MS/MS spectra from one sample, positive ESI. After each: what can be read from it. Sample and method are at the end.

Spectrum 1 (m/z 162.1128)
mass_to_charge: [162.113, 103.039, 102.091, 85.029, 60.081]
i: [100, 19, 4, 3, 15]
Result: Composition C7H16NO3+; not identified further. Elutes at 12.0 min.
Peak assignments: 162.113: C7H16NO3+ (precursor) | 103.039: C4H7O3+ loss of C3H9N | 102.091: C5H12NO+ loss of C2H4O2 | 85.029: C4H5O2+ loss of C3H11NO | 60.081: C3H10N+ loss of C4H6O3

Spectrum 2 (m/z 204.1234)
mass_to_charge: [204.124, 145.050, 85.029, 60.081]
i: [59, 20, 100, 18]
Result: Composition C9H18NO4+; not identified further. Class: Carboxylic acids and derivatives. Elutes at 12.1 min.
Peak assignments: 204.124: C9H18NO4+ (precursor) | 145.050: C6H9O4+ loss of C3H9N | 85.029: C4H5O2+ loss of C5H13NO2 | 60.081: C3H10N+ loss of C6H8O4

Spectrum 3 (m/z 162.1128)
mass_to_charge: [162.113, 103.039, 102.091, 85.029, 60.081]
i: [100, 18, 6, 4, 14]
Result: Composition C7H16NO3+; not identified further. Elutes at 12.1 min.
Peak assignments: 162.113: C7H16NO3+ (precursor) | 103.039: C4H7O3+ loss of C3H9N | 102.091: C5H12NO+ loss of C2H4O2 | 85.029: C4H5O2+ loss of C3H11NO | 60.081: C3H10N+ loss of C4H6O3

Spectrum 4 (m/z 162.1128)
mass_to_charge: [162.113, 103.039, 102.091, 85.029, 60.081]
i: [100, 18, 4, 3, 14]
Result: Composition C7H16NO3+; not identified further. Elutes at 12.2 min.
Peak assignments: 162.113: C7H16NO3+ (precursor) | 103.039: C4H7O3+ loss of C3H9N | 102.091: C5H12NO+ loss of C2H4O2 | 85.029: C4H5O2+ loss of C3H11NO | 60.081: C3H10N+ loss of C4H6O3

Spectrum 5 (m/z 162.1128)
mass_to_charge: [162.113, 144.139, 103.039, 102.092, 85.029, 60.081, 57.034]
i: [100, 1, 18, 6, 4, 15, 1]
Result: Composition C7H16NO3+; not identified further. Elutes at 12.3 min.
Peak assignments: 162.113: C7H16NO3+ (precursor) | 103.039: C4H7O3+ loss of C3H9N | 102.092: C5H12NO+ loss of C2H4O2 | 85.029: C4H5O2+ loss of C3H11NO | 60.081: C3H10N+ loss of C4H6O3

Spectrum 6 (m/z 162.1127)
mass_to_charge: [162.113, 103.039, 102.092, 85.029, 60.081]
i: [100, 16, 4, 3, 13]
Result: Composition C7H16NO3+; not identified further. Elutes at 12.4 min.
Peak assignments: 162.113: C7H16NO3+ (precursor) | 103.039: C4H7O3+ loss of C3H9N | 102.092: C5H12NO+ loss of C2H4O2 | 85.029: C4H5O2+ loss of C3H11NO | 60.081: C3H10N+ loss of C4H6O3

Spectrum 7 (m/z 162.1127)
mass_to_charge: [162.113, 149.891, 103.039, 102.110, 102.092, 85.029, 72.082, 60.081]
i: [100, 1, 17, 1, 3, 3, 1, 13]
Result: Composition C7H16NO3+; not identified further. Elutes at 12.4 min.
Peak assignments: 162.113: C7H16NO3+ (precursor) | 103.039: C4H7O3+ loss of C3H9N | 102.092: C5H12NO+ loss of C2H4O2 | 85.029: C4H5O2+ loss of C3H11NO | 60.081: C3H10N+ loss of C4H6O3

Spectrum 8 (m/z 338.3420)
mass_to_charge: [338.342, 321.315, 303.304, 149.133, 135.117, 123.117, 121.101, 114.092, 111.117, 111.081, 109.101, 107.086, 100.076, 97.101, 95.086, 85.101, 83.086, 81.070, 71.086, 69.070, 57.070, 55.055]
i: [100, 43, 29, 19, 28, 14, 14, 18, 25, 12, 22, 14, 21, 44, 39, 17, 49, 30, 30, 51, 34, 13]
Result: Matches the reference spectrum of FA 22:1 amide: C22H43NO, ion [M+H]+. Elutes at 12.8 min.
Peak assignments: 338.342: C22H44NO+ (precursor) | 321.315: C22H41O+ loss of NH3 | 303.304: C22H39+ loss of H2O + NH3 | 149.133: C11H17+ loss of C11H27NO | 135.117: C10H15+ | 123.117: C9H15+ | 121.101: C9H13+ | 114.092: C6H12NO+ | 111.117: C8H15+ | 111.081: C7H11O+ | 109.101: C8H13+ | 107.086: C8H11+ | 100.076: C5H10NO+ | 97.101: C7H13+ | 95.086: C7H11+ | 85.101: C6H13+ | 83.086: C6H11+ | 81.070: C6H9+ | 71.086: C5H11+ | 69.070: C5H9+ | 57.070: C4H9+ | 55.055: C4H7+

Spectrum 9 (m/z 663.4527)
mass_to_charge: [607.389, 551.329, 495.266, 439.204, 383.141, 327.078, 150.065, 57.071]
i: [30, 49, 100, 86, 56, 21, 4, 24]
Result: No confident match or formula. Elutes at 13.2 min.

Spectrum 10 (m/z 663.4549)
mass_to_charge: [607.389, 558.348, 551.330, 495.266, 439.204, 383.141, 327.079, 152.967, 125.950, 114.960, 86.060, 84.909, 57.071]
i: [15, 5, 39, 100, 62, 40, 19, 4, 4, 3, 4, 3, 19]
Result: No annotation. Elutes at 13.2 min.

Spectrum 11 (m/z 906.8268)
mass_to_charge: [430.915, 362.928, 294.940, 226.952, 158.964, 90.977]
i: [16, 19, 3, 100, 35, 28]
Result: Unassigned. Elutes at 14.0 min.

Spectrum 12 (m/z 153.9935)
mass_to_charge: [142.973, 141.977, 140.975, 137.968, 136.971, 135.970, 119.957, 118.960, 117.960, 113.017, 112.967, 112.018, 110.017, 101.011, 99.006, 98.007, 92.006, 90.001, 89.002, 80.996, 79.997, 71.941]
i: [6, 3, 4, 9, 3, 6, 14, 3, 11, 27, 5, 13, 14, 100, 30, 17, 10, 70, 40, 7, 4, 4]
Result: Unassigned. Elutes at 14.0 min.

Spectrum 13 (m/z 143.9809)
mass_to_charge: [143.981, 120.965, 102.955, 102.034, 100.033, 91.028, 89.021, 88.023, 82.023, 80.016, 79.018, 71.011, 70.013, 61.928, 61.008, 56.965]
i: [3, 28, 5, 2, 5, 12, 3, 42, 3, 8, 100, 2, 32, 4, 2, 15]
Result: No annotation. Elutes at 14.0 min.

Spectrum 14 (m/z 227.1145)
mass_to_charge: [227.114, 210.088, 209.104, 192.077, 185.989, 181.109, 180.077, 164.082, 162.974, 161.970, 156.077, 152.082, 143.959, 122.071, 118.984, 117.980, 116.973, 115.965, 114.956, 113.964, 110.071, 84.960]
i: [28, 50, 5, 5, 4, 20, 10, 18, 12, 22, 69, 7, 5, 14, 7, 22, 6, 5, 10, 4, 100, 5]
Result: [M+H]+ of C9H14N4O3. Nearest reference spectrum Carnosine, n1c[nH]cc1CC(NC(=O)CCN)C(=O)O; the fit is partial, so an isomer is as likely. Class: Organic acids and derivatives > Peptidomimetics. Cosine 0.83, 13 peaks. Elutes at 14.1 min.
Peak assignments: 227.114: C9H15N4O3+ (precursor) | 210.088: C9H12N3O3+ loss of NH3 | 209.104: C9H13N4O2+ loss of H2O | 192.077: C9H10N3O2+ loss of H2O + NH3 | 181.109: C8H13N4O+ loss of CH2O2 | 180.077: C8H10N3O2+ loss of CH5NO | 164.082: C8H10N3O+ loss of CH5NO2 | 156.077: C6H10N3O2+ loss of C3H5NO | 152.082: C7H10N3O+ loss of C2H5NO2 | 122.071: C6H8N3+ loss of C3H7NO3 | 110.071: C5H8N3+ loss of C4H7NO3

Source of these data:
Instrument: Q Exactive
Material: Beef
Method: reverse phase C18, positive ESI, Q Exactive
Extract: methanol-water 1:1
Project: Burger ingredients common human diet
Repository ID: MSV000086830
